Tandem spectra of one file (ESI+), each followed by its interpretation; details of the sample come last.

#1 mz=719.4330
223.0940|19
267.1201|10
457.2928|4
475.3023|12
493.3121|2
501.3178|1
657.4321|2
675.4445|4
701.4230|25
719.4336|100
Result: C38H64NaO11+; most likely C38H64O11 as [M+Na]+. No structure assigned. RT 888 s.
Peak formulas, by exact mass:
  m/z 223.0940 C10H16NaO4+
  m/z 267.1201 C12H20NaO5+
  m/z 457.2928 C26H42NaO5+
  m/z 675.4445 C37H64NaO9+ loss of CO2
  m/z 701.4230 C38H62NaO10+ loss of H2O
  m/z 719.4336 C38H64NaO11+ (precursor)

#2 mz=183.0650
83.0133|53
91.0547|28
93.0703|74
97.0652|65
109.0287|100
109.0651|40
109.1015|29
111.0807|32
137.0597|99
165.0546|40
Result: The ion is C9H11O4+. RT 739 s.
Peak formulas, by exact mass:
  m/z 83.0133 C4H3O2+ loss of C5H8O2
  m/z 91.0547 C7H7+ loss of C2H4O4
  m/z 93.0703 C7H9+ loss of C2H2O4
  m/z 97.0652 C6H9O+ loss of C3H2O3
  m/z 109.0287 C6H5O2+ loss of C3H6O2
  m/z 109.0651 C7H9O+ loss of C2H2O3
  m/z 111.0807 C7H11O+ loss of C2O3
  m/z 137.0597 C8H9O2+ loss of CH2O2
  m/z 165.0546 C9H9O3+ loss of H2O

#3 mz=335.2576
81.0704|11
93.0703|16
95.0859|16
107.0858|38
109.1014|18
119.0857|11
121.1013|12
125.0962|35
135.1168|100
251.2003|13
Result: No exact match. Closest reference: FA 18:3;O ([M+H-H2O]+ 277.2162), shifted by +58.0419 (+C3H6O). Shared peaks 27, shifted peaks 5. Ion formula C21H35O3+. The link is tentative. RT 763 s.
Peak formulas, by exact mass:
  m/z 81.0704 C6H9+
  m/z 93.0703 C7H9+
  m/z 95.0859 C7H11+
  m/z 107.0858 C8H11+
  m/z 109.1014 C8H13+
  m/z 119.0857 C9H11+
  m/z 121.1013 C9H13+
  m/z 125.0962 C8H13O+
  m/z 135.1168 C10H15+

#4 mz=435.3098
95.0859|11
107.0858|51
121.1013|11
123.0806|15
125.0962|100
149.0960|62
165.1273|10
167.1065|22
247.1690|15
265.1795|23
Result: The ion is C26H43O5+. RT 793 s.
Peak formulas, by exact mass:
  m/z 95.0859 C7H11+
  m/z 107.0858 C8H11+
  m/z 121.1013 C9H13+
  m/z 123.0806 C8H11O+
  m/z 125.0962 C8H13O+
  m/z 149.0960 C10H13O+
  m/z 165.1273 C11H17O+
  m/z 167.1065 C10H15O2+
  m/z 247.1690 C16H23O2+ loss of C10H20O3
  m/z 265.1795 C16H25O3+ loss of C10H18O2

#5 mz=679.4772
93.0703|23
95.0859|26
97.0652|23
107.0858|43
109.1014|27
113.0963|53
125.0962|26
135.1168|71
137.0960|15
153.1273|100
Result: The ion is C39H67O9+. RT 820 s.
Peak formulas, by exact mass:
  m/z 93.0703 C7H9+
  m/z 95.0859 C7H11+
  m/z 97.0652 C6H9O+
  m/z 107.0858 C8H11+
  m/z 109.1014 C8H13+
  m/z 113.0963 C7H13O+
  m/z 125.0962 C8H13O+
  m/z 135.1168 C10H15+
  m/z 137.0960 C9H13O+
  m/z 153.1273 C10H17O+

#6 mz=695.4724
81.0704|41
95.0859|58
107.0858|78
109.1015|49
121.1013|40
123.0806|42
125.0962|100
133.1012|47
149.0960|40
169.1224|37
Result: Tentative composition C39H67O10+. RT 789 s.
Possible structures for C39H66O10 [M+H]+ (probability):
  CC1CC(C)C(O)(CO)OC1C1CC(C)C(C2(C)CCC(C3(C)CC(C)C4(OC(CC5CCC(C)C(C(C)C(=O)O)O5)CCC4C)O3)O2)O1 0.04
  COC1CC(CC2CCC(C)C(C(C)C(=O)O)O2)OC2(OC(C)(C3CCC(C)(C4OC(C5OC(O)C(C)CC5C)CC4C)O3)CC2C)C1C 0.04
  CC(=CC(C)C(=O)O)CCC(O)CC1CC(O)C(C)C2(O1)OC(C)(C1CCC(C)(C3OC(C4OC(CO)C(C)CC4C)CC3C)O1)CC2C 0.04
  something else 0.88
Peak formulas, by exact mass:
  m/z 81.0704 C6H9+
  m/z 95.0859 C7H11+
  m/z 107.0858 C8H11+
  m/z 109.1015 C8H13+
  m/z 121.1013 C9H13+
  m/z 123.0806 C8H11O+
  m/z 125.0962 C8H13O+
  m/z 133.1012 C10H13+
  m/z 149.0960 C10H13O+
  m/z 169.1224 C10H17O2+

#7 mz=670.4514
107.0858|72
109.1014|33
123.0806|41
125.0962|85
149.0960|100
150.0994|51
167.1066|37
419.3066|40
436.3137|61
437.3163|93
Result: The ion is C36H64NO10+. RT 808 s.
Peak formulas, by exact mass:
  m/z 107.0858 C8H11+
  m/z 109.1014 C8H13+
  m/z 123.0806 C8H11O+
  m/z 125.0962 C8H13O+
  m/z 149.0960 C10H13O+
  m/z 167.1066 C10H15O2+

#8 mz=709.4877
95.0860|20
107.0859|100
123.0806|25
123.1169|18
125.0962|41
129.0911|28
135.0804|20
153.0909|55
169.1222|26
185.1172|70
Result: C40H69O10+; most likely C40H68O10 as [M+H]+. No structure assigned. RT 853 s.
Peak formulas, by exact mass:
  m/z 95.0860 C7H11+
  m/z 107.0859 C8H11+
  m/z 123.0806 C8H11O+
  m/z 123.1169 C9H15+
  m/z 125.0962 C8H13O+
  m/z 129.0911 C7H13O2+
  m/z 135.0804 C9H11O+
  m/z 153.0909 C9H13O2+
  m/z 169.1222 C10H17O2+
  m/z 185.1172 C10H17O3+

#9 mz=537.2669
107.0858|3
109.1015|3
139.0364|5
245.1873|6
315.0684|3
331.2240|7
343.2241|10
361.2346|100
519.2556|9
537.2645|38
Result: C26H42NaO10+; most likely C26H42O10 as [M+Na]+. No structure assigned. RT 745 s.
Peak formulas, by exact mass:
  m/z 139.0364 C5H8NaO3+
  m/z 245.1873 C15H26NaO+
  m/z 331.2240 C19H32NaO3+
  m/z 343.2241 C20H32NaO3+ loss of C6H10O7
  m/z 361.2346 C20H34NaO4+ loss of C6H8O6
  m/z 537.2645 C26H42NaO10+ (precursor)

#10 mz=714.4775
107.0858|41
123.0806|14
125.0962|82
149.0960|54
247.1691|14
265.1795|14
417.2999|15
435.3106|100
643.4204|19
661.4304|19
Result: C38H68NO11+; most likely C38H64O11 as [M+NH4]+. No structure assigned. RT 879 s.
Peak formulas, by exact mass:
  m/z 107.0858 C8H11+
  m/z 123.0806 C8H11O+
  m/z 125.0962 C8H13O+
  m/z 149.0960 C10H13O+
  m/z 247.1691 C16H23O2+
  m/z 265.1795 C16H25O3+
  m/z 417.2999 C26H41O4+
  m/z 435.3106 C26H43O5+
  m/z 643.4204 C38H59O8+ loss of H9NO3
  m/z 661.4304 C38H61O9+ loss of 2 H2O + NH3

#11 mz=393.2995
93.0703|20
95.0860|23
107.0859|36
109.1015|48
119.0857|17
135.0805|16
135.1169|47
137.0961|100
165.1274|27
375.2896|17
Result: The ion is C24H41O4+. RT 760 s.
Peak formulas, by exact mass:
  m/z 93.0703 C7H9+
  m/z 95.0860 C7H11+
  m/z 107.0859 C8H11+
  m/z 109.1015 C8H13+
  m/z 119.0857 C9H11+
  m/z 135.0805 C9H11O+
  m/z 135.1169 C10H15+
  m/z 137.0961 C9H13O+
  m/z 165.1274 C11H17O+
  m/z 375.2896 C24H39O3+ loss of H2O

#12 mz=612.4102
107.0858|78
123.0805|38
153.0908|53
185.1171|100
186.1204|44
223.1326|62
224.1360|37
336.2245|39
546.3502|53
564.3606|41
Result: C33H58NO9+; most likely C33H54O9 as [M+NH4]+. No structure assigned. RT 806 s.
Peak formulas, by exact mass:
  m/z 107.0858 C8H11+
  m/z 123.0805 C8H11O+
  m/z 153.0908 C9H13O2+
  m/z 185.1171 C10H17O3+
  m/z 223.1326 C13H19O3+

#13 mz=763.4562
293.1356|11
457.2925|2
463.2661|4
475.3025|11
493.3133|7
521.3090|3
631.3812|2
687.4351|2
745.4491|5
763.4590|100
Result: No confident match or formula. RT 808 s.

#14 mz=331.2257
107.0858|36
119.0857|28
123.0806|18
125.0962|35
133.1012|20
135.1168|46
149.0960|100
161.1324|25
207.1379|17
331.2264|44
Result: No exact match. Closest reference: FA 18:4;O ([M+H-H2O]+ 275.2006), shifted by +56.0262 (+C3H4O). 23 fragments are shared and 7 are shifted. That gives C21H31O3+. The formula is firmer than the structure. RT 817 s.
Peak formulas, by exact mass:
  m/z 107.0858 C8H11+
  m/z 119.0857 C9H11+
  m/z 123.0806 C8H11O+
  m/z 125.0962 C8H13O+
  m/z 133.1012 C10H13+ loss of C11H18O3
  m/z 135.1168 C10H15+ loss of C11H16O3
  m/z 149.0960 C10H13O+ loss of C11H18O2
  m/z 161.1324 C12H17+ loss of C9H14O3
  m/z 331.2264 C21H31O3+ (precursor)

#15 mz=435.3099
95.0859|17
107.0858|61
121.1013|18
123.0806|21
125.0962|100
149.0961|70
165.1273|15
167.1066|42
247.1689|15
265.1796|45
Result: The ion is C26H43O5+. RT 823 s.
Peak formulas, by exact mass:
  m/z 95.0859 C7H11+
  m/z 107.0858 C8H11+
  m/z 121.1013 C9H13+
  m/z 123.0806 C8H11O+
  m/z 125.0962 C8H13O+
  m/z 149.0961 C10H13O+
  m/z 165.1273 C11H17O+
  m/z 167.1066 C10H15O2+
  m/z 247.1689 C16H23O2+ loss of C10H20O3
  m/z 265.1796 C16H25O3+ loss of C10H18O2

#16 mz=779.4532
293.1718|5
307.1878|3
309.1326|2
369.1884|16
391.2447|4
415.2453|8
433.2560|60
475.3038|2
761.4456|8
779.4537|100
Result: Unknown. RT 739 s.

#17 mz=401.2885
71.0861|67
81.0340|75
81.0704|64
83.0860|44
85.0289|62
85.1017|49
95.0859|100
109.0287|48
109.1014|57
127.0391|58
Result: The ion is C22H41O6+. RT 747 s.
Peak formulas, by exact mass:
  m/z 71.0861 C5H11+
  m/z 81.0340 C5H5O+
  m/z 81.0704 C6H9+
  m/z 83.0860 C6H11+
  m/z 85.0289 C4H5O2+
  m/z 85.1017 C6H13+
  m/z 95.0859 C7H11+
  m/z 109.0287 C6H5O2+
  m/z 109.1014 C8H13+
  m/z 127.0391 C6H7O3+

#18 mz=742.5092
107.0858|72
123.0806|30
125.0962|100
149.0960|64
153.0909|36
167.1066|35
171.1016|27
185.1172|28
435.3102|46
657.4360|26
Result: Nigericin, COC1CC(CC2CCC(C)C(C(C)C(=O)O)O2)OC2(OC(C)(C3CCC(C)(C4OC(C5OC(O)(CO)C(C)CC5C)CC4C)O3)CC2C)C1C or a close isomer (C40H68O11, [M+NH4]+). RT 876 s.
Possible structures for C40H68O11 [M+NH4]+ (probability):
  Nigericin, COC1CC(CC2CCC(C)C(C(C)C(=O)O)O2)OC2(OC(C)(C3CCC(C)(C4OC(C5OC(O)(CO)C(C)CC5C)CC4C)O3)CC2C)C1C 0.19
  Abierixin, COC1CC(CC(O)CCC(C)C=C(C)C(=O)O)OC2(OC(C)(C3CCC(C)(C4OC(C5OC(O)(CO)C(C)CC5C)CC4C)O3)CC2C)C1C 0.06
  COC(=O)C(C)C1OC(CC2CC(O)C(C)C3(O2)OC(C)(C2CCC(C)(C4OC(C5OC(O)(CO)C(C)CC5C)CC4C)O2)CC3C)CCC1C (in silico) 0.04
  something else 0.71
Peak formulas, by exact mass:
  m/z 107.0858 C8H11+
  m/z 123.0806 C8H11O+
  m/z 125.0962 C8H13O+
  m/z 149.0960 C10H13O+
  m/z 153.0909 C9H13O2+
  m/z 167.1066 C10H15O2+
  m/z 171.1016 C9H15O3+
  m/z 185.1172 C10H17O3+
  m/z 435.3102 C26H43O5+
  m/z 657.4360 C39H61O8+ loss of CH11NO3

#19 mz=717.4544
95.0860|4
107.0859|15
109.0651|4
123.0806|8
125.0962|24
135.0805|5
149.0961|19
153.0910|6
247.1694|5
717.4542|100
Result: C39H66NaO10+; most likely C39H66O10 as [M+Na]+. No structure assigned. Another ion of the same compound would help confirm this. RT 801 s.
Peak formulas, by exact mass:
  m/z 95.0860 C7H11+
  m/z 107.0859 C8H11+
  m/z 109.0651 C7H9O+
  m/z 123.0806 C8H11O+
  m/z 125.0962 C8H13O+
  m/z 135.0805 C9H11O+
  m/z 149.0961 C10H13O+
  m/z 153.0910 C9H13O2+
  m/z 247.1694 C16H23O2+
  m/z 717.4542 C39H66NaO10+ (precursor)

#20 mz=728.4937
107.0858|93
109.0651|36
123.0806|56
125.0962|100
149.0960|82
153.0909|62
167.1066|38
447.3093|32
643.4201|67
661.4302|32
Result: C39H70NO11+; most likely C39H66O11 as [M+NH4]+. No structure assigned. RT 869 s.
Possible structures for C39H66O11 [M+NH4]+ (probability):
  O-Demethylabierixin, CC(=CC(C)C(=O)O)CCC(O)CC1CC(O)C(C)C2(O1)OC(C)(C1CCC(C)(C3OC(C4OC(O)(CO)C(C)CC4C)CC3C)O1)CC2C 0.05
  C=CCOC(=O)C(C)C(OC)C(C)C1OC2(CCC(C)(C3CCC(CC)(C4OC(C5OC(O)(CO)C(C)CC5C)CC4C)O3)O2)CC(O)C1C 0.04
  CC1CC(C)C(O)(CO)OC1C1CC(C)C(C2(C)CCC(C3(C)CC(C)C4(OC(CC5CCC(C)C(C(C)C(=O)O)O5)CC(O)C4C)O3)O2)O1 (in silico) 0.03
  something else 0.88
Peak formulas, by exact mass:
  m/z 107.0858 C8H11+
  m/z 109.0651 C7H9O+
  m/z 123.0806 C8H11O+
  m/z 125.0962 C8H13O+
  m/z 149.0960 C10H13O+
  m/z 153.0909 C9H13O2+
  m/z 167.1066 C10H15O2+
  m/z 643.4201 C38H59O8+ loss of CH11NO3
  m/z 661.4302 C38H61O9+ loss of CH9NO2

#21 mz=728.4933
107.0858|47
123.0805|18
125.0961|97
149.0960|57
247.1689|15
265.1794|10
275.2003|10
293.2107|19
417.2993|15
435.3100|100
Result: C39H70NO11+; most likely C39H66O11 as [M+NH4]+. No structure assigned. RT 794 s.
Possible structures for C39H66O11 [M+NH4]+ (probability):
  O-Demethylabierixin, CC(=CC(C)C(=O)O)CCC(O)CC1CC(O)C(C)C2(O1)OC(C)(C1CCC(C)(C3OC(C4OC(O)(CO)C(C)CC4C)CC3C)O1)CC2C 0.07
  CC1CC(C)C(O)(CO)OC1C1CC(C)C(C2(C)CCC(C3(C)CC(C)C4(OC(CC5CCC(C)C(C(C)C(=O)O)O5)CC(O)C4C)O3)O2)O1 (in silico) 0.04
  C=CCOC(=O)C(C)C(OC)C(C)C1OC2(CCC(C)(C3CCC(CC)(C4OC(C5OC(O)(CO)C(C)CC5C)CC4C)O3)O2)CC(O)C1C 0.03
  something else 0.86
Peak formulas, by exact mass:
  m/z 107.0858 C8H11+
  m/z 123.0805 C8H11O+
  m/z 125.0961 C8H13O+
  m/z 149.0960 C10H13O+
  m/z 247.1689 C16H23O2+
  m/z 265.1794 C16H25O3+
  m/z 275.2003 C18H27O2+
  m/z 293.2107 C18H29O3+
  m/z 435.3100 C26H43O5+

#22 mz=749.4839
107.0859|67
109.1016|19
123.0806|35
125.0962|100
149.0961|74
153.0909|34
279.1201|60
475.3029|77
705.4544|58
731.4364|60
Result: The ion is C42H69O11+. RT 803 s.
Peak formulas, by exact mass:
  m/z 107.0859 C8H11+
  m/z 109.1016 C8H13+
  m/z 123.0806 C8H11O+
  m/z 125.0962 C8H13O+
  m/z 149.0961 C10H13O+
  m/z 153.0909 C9H13O2+

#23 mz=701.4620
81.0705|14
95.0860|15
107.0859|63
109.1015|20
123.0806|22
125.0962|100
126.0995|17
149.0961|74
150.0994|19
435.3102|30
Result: The ion is C41H65O9+. RT 769 s.
Peak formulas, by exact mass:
  m/z 81.0705 C6H9+
  m/z 95.0860 C7H11+
  m/z 107.0859 C8H11+
  m/z 109.1015 C8H13+
  m/z 123.0806 C8H11O+
  m/z 125.0962 C8H13O+
  m/z 149.0961 C10H13O+
  m/z 435.3102 C26H43O5+

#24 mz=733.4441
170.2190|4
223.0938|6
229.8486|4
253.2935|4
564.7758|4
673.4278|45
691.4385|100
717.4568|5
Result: No confident match or formula. RT 875 s.

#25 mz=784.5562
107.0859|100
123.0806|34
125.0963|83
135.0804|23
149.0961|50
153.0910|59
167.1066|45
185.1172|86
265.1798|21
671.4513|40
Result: C43H78NO11+; most likely C43H74O11 as [M+NH4]+. No structure assigned. RT 885 s.
Peak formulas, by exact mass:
  m/z 107.0859 C8H11+
  m/z 123.0806 C8H11O+
  m/z 125.0963 C8H13O+
  m/z 135.0804 C9H11O+
  m/z 149.0961 C10H13O+
  m/z 153.0910 C9H13O2+
  m/z 167.1066 C10H15O2+
  m/z 185.1172 C10H17O3+
  m/z 265.1798 C16H25O3+
  m/z 671.4513 C40H63O8+ loss of C3H15NO3

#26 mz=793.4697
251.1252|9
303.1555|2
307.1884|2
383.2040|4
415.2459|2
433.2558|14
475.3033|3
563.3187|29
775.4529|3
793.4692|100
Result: C41H70NaO13+; most likely C41H70O13 as [M+Na]+. No structure assigned. RT 774 s.
Peak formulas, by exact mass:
  m/z 251.1252 C12H20NaO4+
  m/z 307.1884 C16H28NaO4+
  m/z 383.2040 C18H32NaO7+
  m/z 415.2459 C23H36NaO5+
  m/z 433.2558 C23H38NaO6+
  m/z 475.3033 C26H44NaO6+
  m/z 563.3187 C29H48NaO9+
  m/z 793.4692 C41H70NaO13+ (precursor)

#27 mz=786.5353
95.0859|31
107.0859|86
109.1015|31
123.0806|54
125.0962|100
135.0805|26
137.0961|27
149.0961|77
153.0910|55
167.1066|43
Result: C42H76NO12+; most likely C42H72O12 as [M+NH4]+. No structure assigned. RT 876 s.
Peak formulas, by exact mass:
  m/z 95.0859 C7H11+
  m/z 107.0859 C8H11+
  m/z 109.1015 C8H13+
  m/z 123.0806 C8H11O+
  m/z 125.0962 C8H13O+
  m/z 135.0805 C9H11O+
  m/z 137.0961 C9H13O+
  m/z 149.0961 C10H13O+
  m/z 153.0910 C9H13O2+
  m/z 167.1066 C10H15O2+

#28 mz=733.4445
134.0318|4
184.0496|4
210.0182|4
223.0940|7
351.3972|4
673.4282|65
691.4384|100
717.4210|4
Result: No confident match or formula. RT 874 s.

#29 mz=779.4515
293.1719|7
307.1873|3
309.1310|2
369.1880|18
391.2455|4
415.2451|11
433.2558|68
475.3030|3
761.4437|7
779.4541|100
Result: Unassigned. RT 740 s.

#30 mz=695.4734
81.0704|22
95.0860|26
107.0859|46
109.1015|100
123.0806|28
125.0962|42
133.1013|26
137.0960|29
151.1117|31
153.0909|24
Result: Tentative composition C39H67O10+. RT 826 s.
Possible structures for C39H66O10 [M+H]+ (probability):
  CC1CC(C)C(O)(CO)OC1C1CC(C)C(C2(C)CCC(C3(C)CC(C)C4(OC(CC5CCC(C)C(C(C)C(=O)O)O5)CCC4C)O3)O2)O1 0.04
  COC1CC(CC2CCC(C)C(C(C)C(=O)O)O2)OC2(OC(C)(C3CCC(C)(C4OC(C5OC(O)C(C)CC5C)CC4C)O3)CC2C)C1C 0.04
  CC(=CC(C)C(=O)O)CCC(O)CC1CC(O)C(C)C2(O1)OC(C)(C1CCC(C)(C3OC(C4OC(CO)C(C)CC4C)CC3C)O1)CC2C 0.04
  something else 0.88
Peak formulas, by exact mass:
  m/z 81.0704 C6H9+
  m/z 95.0860 C7H11+
  m/z 107.0859 C8H11+
  m/z 109.1015 C8H13+
  m/z 123.0806 C8H11O+
  m/z 125.0962 C8H13O+
  m/z 133.1013 C10H13+
  m/z 137.0960 C9H13O+
  m/z 151.1117 C10H15O+
  m/z 153.0909 C9H13O2+

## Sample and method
Sample origin: Streptomyces sp. 11-1-2
MS platform: Q Exactive
This injection: strain: 11-1-2; medium: yeast extract-malt extract-starch agar; material: agar culture ethyl acetate extract; time: 14 days; genotype: wild type
Project: Metabolomics of plant pathogen Streptomyces sp. 11-1-2
